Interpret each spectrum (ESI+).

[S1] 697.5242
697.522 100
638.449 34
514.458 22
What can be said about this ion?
[M+Na]+ of SM 32:1;O2, C37H75N2O6P. (p = 0.97). tR 312 s.
Assigned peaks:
638.449 C34H66NNaO6P+
697.522 C37H75N2NaO6P+ precursor

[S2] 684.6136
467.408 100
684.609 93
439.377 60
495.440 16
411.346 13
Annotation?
triacylglycerol; TG 38:0; C41H78O6; [M+NH4]+. Sum composition; the individual chains are not resolved. tR 544 s.
Assigned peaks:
411.346 C25H47O4+
439.377 C27H51O4+
467.408 C29H55O4+
495.440 C31H59O4+
684.609 C41H82NO6+ precursor

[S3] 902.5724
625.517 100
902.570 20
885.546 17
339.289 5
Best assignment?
Ion C47H85NO13P+, likely [M+NH4]+ of C47H81O13P; structure open. Class: Glycerophospholipids. (p = 1.00). tR 313 s.
Assigned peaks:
339.289 C21H39O3+
885.546 C47H82O13P+
902.570 C47H85NO13P+ precursor

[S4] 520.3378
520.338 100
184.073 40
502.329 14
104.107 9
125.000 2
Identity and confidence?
LPC 18:2, C26H50NO7P, [M+H]+; lysophosphatidylcholine by its class-specific fragments. tR 94 s.
Assigned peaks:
104.107 C5H14NO+
125.000 C2H6O4P+
184.073 C5H15NO4P+
502.329 C26H49NO6P+
520.338 C26H51NO7P+ precursor

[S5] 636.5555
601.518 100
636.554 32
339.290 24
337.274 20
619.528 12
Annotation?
[M+NH4]+ of DG 18:1_18:2, C39H70O5 (rule-based lipid annotation). Double-bond positions are not determined. tR 470 s.
Assigned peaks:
337.274 C21H37O3+
339.290 C21H39O3+
601.518 C39H69O4+
619.528 C39H71O5+
636.554 C39H74NO5+ precursor

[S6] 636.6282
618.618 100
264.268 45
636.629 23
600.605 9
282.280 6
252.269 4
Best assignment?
ceramide; Cer 18:1;O2/23:0; C41H81NO3; [M+H]+. tR 518 s.
Assigned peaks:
252.269 C17H34N+
264.268 C18H34N+
282.280 C18H36NO+
600.605 C41H78NO+
618.618 C41H80NO2+
636.629 C41H82NO3+ precursor

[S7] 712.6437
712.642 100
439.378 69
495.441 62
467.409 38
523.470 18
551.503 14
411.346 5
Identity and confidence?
[M+NH4]+ of TG 40:0, C43H82O6 (rule-based lipid annotation). tR 569 s.
Assigned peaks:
411.346 C25H47O4+
439.378 C27H51O4+
467.409 C29H55O4+
495.441 C31H59O4+
523.470 C33H63O4+
551.503 C35H67O4+
712.642 C43H86NO6+ precursor

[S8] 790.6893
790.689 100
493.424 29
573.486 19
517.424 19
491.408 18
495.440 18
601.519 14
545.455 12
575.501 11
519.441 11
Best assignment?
Level 3: TG 46:3 | C49H88O6 | [M+NH4]+. tR 579 s.
Assigned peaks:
491.408 C31H55O4+
493.424 C31H57O4+
495.440 C31H59O4+
517.424 C33H57O4+
519.441 C33H59O4+
545.455 C35H61O4+
573.486 C37H65O4+
575.501 C37H67O4+
601.519 C39H69O4+
790.689 C49H92NO6+ precursor

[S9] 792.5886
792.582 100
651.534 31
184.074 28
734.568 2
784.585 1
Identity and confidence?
[M+H]+ of PC O-38:6, C46H82NO7P (rule-based lipid annotation). Sum composition; the individual chains are not resolved. tR 412 s.
Assigned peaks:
184.074 C5H15NO4P+
792.582 C46H83NO7P+ precursor

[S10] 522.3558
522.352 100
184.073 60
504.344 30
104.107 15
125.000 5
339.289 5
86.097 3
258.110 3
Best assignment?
Fragments are those of a lysophosphatidylcholine. Mass fits LPC 18:1, C26H52NO7P, as [M+H]+. Double-bond position and branching are not determined. tR 111 s.
Assigned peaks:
86.097 C5H12N+
104.107 C5H14NO+
125.000 C2H6O4P+
184.073 C5H15NO4P+
258.110 C8H21NO6P+
339.289 C21H39O3+
504.344 C26H51NO6P+
522.352 C26H53NO7P+ precursor

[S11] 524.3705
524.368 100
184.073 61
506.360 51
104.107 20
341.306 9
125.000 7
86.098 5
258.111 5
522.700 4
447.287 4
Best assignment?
[M+H]+ of LPC 18:0, C26H54NO7P (rule-based lipid annotation). Branching and the place of the chain on the backbone are not determined. tR 149 s.
Assigned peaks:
104.107 C5H14NO+
125.000 C2H6O4P+
184.073 C5H15NO4P+
341.306 C21H41O3+
447.287 C23H44O6P+
506.360 C26H53NO6P+
524.368 C26H55NO7P+ precursor

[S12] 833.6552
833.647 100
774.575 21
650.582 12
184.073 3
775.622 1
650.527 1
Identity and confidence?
[M+Na]+ of SM 42:3;O2, C47H91N2O6P. (p = 0.96). tR 461 s.
Assigned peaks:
774.575 C44H82NNaO6P+
833.647 C47H91N2NaO6P+ precursor

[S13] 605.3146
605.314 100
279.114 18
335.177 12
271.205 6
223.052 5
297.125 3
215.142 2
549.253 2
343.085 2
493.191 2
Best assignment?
[M+H]+ of Bis (2,4-di-tert-butylphenyl) pentaerythritol diphosphite (C33H50O6P2); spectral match. CC(C)(C)c1cc(C(C)(C)C)ccc1OP1OCC2(COP(Oc3ccc(C(C)(C)C)cc3C(C)(C)C)OC2)CO1. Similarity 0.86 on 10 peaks. tR 446 s.
Assigned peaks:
215.142 C15H19O+
223.052 C11H12O3P+
271.205 C19H27O+
605.314 C33H51O6P2+ precursor

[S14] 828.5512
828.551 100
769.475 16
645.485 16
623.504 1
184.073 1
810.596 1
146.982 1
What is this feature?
Ion C46H80NNaO8P+, likely [M+Na]+ of C46H80NO8P; structure open. Class: Glycerophospholipids. (p = 0.92). tR 364 s.
Assigned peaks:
146.982 C2H5NaO4P+
769.475 C43H71NaO8P+
828.551 C46H80NNaO8P+ precursor

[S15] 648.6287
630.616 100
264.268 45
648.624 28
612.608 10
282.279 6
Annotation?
Cer 18:1;O2/24:1, C42H81NO3, [M+H]+; ceramide by its class-specific fragments. Double-bond positions are not determined. tR 508 s.
Assigned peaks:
264.268 C18H34N+
282.279 C18H36NO+
612.608 C42H78NO+
630.616 C42H80NO2+
648.624 C42H82NO3+ precursor

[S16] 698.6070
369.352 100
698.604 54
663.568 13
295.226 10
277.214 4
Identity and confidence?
Ion C45H80NO4+, likely [M+NH4]+ of C45H76O4; structure open. Class: Steroids and steroid derivatives. (p = 0.99). tR 513 s.
Assigned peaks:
295.226 C18H31O3+
369.352 C27H45+
663.568 C45H75O3+
698.604 C45H80NO4+ precursor

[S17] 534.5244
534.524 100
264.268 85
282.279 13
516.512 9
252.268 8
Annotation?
The ion is C35H68NO2+. Class: Sphingolipids. (p = 1.00). tR 426 s.
Assigned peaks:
252.268 C17H34N+
264.268 C18H34N+
282.279 C18H36NO+
516.512 C35H66NO+
534.524 C35H68NO2+ precursor

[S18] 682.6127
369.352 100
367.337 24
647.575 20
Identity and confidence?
[M+NH4]+ of CE 18:2;O, C45H76O3. (p = 0.96). tR 556 s.
Assigned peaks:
367.337 C27H43+
369.352 C27H45+
647.575 C45H75O2+

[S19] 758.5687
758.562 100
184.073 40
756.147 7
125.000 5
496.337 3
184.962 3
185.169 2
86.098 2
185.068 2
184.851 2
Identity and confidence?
Lipid: PC 34:2 (C42H80NO8P, [M+H]+). Sum composition; the individual chains are not resolved. tR 383 s.
Assigned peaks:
125.000 C2H6O4P+
184.073 C5H15NO4P+
496.337 C24H51NO7P+
758.562 C42H81NO8P+ precursor

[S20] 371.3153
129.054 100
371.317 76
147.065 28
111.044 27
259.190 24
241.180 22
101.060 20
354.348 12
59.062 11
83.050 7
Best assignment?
Formula C22H42O4, ion [M+H]+. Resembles Di(2-ethylhexyl) adipate (CCCCC(CC)COC(=O)CCCCC(=O)OCC(CC)CCCC) but not peak for peak; possibly an isomer. (Lipids and lipid-like molecules > Fatty Acyls). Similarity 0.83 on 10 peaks. tR 252 s.
Assigned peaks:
101.060 C5H9O2+
111.044 C6H7O2+
129.054 C6H9O3+
147.065 C6H11O4+
241.180 C14H25O3+
259.190 C14H27O4+
371.317 C22H43O4+ precursor

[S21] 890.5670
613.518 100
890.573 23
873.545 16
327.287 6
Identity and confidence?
Ion C46H85NO13P+, likely [M+NH4]+ of C46H81O13P; structure open. Class: Glycerophospholipids. (p = 0.99). tR 329 s.
Assigned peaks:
327.287 C20H39O3+
613.518 C40H69O4+
873.545 C46H82O13P+
890.573 C46H85NO13P+ precursor

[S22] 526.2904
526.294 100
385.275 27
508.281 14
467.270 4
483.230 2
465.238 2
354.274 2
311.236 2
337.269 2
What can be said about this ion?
LPE 22:6, C27H44NO7P, [M+H]+; lysophosphatidylethanolamine by its class-specific fragments. tR 77 s.
Assigned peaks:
385.275 C25H37O3+
465.238 C25H38O6P+
508.281 C27H43NO6P+
526.294 C27H45NO7P+ precursor

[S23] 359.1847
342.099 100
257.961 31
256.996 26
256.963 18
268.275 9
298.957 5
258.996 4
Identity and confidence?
Not annotated. tR 275 s.

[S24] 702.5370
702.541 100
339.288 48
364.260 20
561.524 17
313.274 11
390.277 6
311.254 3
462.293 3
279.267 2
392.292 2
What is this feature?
Ion C39H77NO7P+, likely [M+H]+ of C39H76NO7P; structure open. Class: Glycerophospholipids. (p = 1.00). tR 434 s.
Assigned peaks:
279.267 C19H35O+
313.274 C19H37O3+
339.288 C21H39O3+
364.260 C18H39NO4P+
390.277 C20H41NO4P+
392.292 C20H43NO4P+
561.524 C37H69O3+
702.541 C39H77NO7P+ precursor

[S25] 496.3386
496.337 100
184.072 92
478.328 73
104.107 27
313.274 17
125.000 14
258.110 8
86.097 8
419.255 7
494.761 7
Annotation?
lysophosphatidylcholine; LPC 16:0; C24H50NO7P; [M+H]+. tR 98 s.
Assigned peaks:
86.097 C5H12N+
104.107 C5H14NO+
125.000 C2H6O4P+
184.072 C5H15NO4P+
258.110 C8H21NO6P+
313.274 C19H37O3+
419.255 C21H40O6P+
478.328 C24H49NO6P+
496.337 C24H51NO7P+ precursor

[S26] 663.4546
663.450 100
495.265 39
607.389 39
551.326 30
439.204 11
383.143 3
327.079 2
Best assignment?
Putatively Tris(2,4-di-tert-butylphenyl)phosphate (C42H63O4P, [M+H]+): CC(C)(C)c1ccc(OP(=O)(Oc2ccc(C(C)(C)C)cc2C(C)(C)C)Oc2ccc(C(C)(C)C)cc2C(C)(C)C)c(C(C)(C)C)c1. Compound class: Organic acids and derivatives > Organic phosphoric acids and derivatives. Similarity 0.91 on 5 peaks. tR 459 s.
Assigned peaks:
383.143 C22H24O4P+
439.204 C26H32O4P+
495.265 C30H40O4P+
551.326 C34H48O4P+
607.389 C38H56O4P+
663.450 C42H64O4P+ precursor

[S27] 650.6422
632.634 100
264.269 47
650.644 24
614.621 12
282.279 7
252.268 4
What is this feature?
ceramide; Cer 18:1;O2/24:0; C42H83NO3; [M+H]+. tR 530 s.
Assigned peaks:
252.268 C17H34N+
264.269 C18H34N+
282.279 C18H36NO+
614.621 C42H80NO+
632.634 C42H82NO2+
650.644 C42H84NO3+ precursor

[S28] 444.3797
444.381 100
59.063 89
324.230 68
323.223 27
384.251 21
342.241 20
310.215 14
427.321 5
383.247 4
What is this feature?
Unknown. tR 198 s.

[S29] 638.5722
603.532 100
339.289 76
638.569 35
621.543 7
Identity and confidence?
Level 3: DG 18:1_18:1 | C39H72O5 | [M+NH4]+. tR 482 s.
Assigned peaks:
339.289 C21H39O3+
603.532 C39H71O4+
621.543 C39H73O5+
638.569 C39H76NO5+ precursor

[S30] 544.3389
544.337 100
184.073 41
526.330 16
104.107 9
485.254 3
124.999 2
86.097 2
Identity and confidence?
Fragments are those of a lysophosphatidylcholine. Mass fits LPC 20:4, C28H50NO7P, as [M+H]+. tR 84 s.
Assigned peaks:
86.097 C5H12N+
104.107 C5H14NO+
124.999 C2H6O4P+
184.073 C5H15NO4P+
526.330 C28H49NO6P+
544.337 C28H51NO7P+ precursor

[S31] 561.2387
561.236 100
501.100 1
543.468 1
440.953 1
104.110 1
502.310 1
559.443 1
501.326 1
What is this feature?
Not annotated. tR 176 s.

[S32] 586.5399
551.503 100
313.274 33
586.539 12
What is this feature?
Lipid: DG 16:0_16:0 (C35H68O5, [M+NH4]+). tR 474 s.
Assigned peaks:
313.274 C19H37O3+
551.503 C35H67O4+
586.539 C35H72NO5+ precursor

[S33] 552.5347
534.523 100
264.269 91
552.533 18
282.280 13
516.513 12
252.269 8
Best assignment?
Lipid: Cer 18:1;O2/17:0 (C35H69NO3, [M+H]+). tR 436 s.
Assigned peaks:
252.269 C17H34N+
264.269 C18H34N+
282.280 C18H36NO+
516.513 C35H66NO+
534.523 C35H68NO2+
552.533 C35H70NO3+ precursor

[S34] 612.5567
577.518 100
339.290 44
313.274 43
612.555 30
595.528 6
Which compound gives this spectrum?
Fragments are those of a diacylglycerol. Mass fits DG 16:0_18:1, C37H70O5, as [M+NH4]+. Double-bond positions are not determined. tR 477 s.
Assigned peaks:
313.274 C19H37O3+
339.290 C21H39O3+
577.518 C37H69O4+
595.528 C37H71O5+
612.555 C37H74NO5+ precursor

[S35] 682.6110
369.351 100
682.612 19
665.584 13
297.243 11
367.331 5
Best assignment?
[M+NH4]+ of CE 18:2;O, C45H76O3. (p = 0.98). tR 579 s.
Assigned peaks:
297.243 C18H33O3+
369.351 C27H45+
665.584 C45H77O3+
682.612 C45H80NO3+ precursor

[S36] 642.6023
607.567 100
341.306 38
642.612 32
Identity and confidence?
[M+NH4]+ of DG 18:0_18:0, C39H76O5 (rule-based lipid annotation). tR 530 s.
Assigned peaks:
341.306 C21H41O3+
607.567 C39H75O4+

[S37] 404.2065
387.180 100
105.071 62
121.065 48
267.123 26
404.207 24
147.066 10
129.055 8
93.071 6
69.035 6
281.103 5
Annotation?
Ion C22H30NO6+, likely [M+NH4]+ of C22H26O6; structure open. (p = 0.99). tR 33 s.
Assigned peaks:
93.071 C7H9+
105.071 C8H9+
121.065 C8H9O+
129.055 C6H9O3+
147.066 C6H11O4+
267.123 C14H19O5+
281.103 C14H17O6+
387.180 C22H27O6+
404.207 C22H30NO6+ precursor
Possible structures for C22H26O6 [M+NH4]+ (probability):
Cc1ccc(C2OC3COC(c4ccc(C)cc4)OC3C(C(O)CO)O2)cc1, p=0.47
Cc1cccc(C2OC3COC(c4cccc(C)c4)OC3C(C(O)CO)O2)c1, p=0.06
Cc1ccccc1C1OC2COC(c3ccccc3C)OC2C(C(O)CO)O1, p=0.05
Cc1ccc(C2OCC(C3OC(c4ccc(C)cc4)OC3C(O)CO)O2)cc1, p=0.04
none of these, p=0.38

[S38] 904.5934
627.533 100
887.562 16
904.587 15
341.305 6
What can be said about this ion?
Ion C47H87NO13P+, likely [M+NH4]+ of C47H83O13P; structure open. Class: Glycerophospholipids. (p = 0.99). tR 344 s.
Assigned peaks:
341.305 C21H41O3+
627.533 C41H71O4+
887.562 C47H84O13P+
904.587 C47H87NO13P+ precursor

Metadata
Study design: Lipidomics of retinal exudates in Coats disease, comparing subretinal fluid and cyst/blood-derived material with plasma from patients and a control. Pooled plasma, lipid standards and experiment pools serve as quality and reference samples.
Method: positive mode
Run type: pooled QC
Project: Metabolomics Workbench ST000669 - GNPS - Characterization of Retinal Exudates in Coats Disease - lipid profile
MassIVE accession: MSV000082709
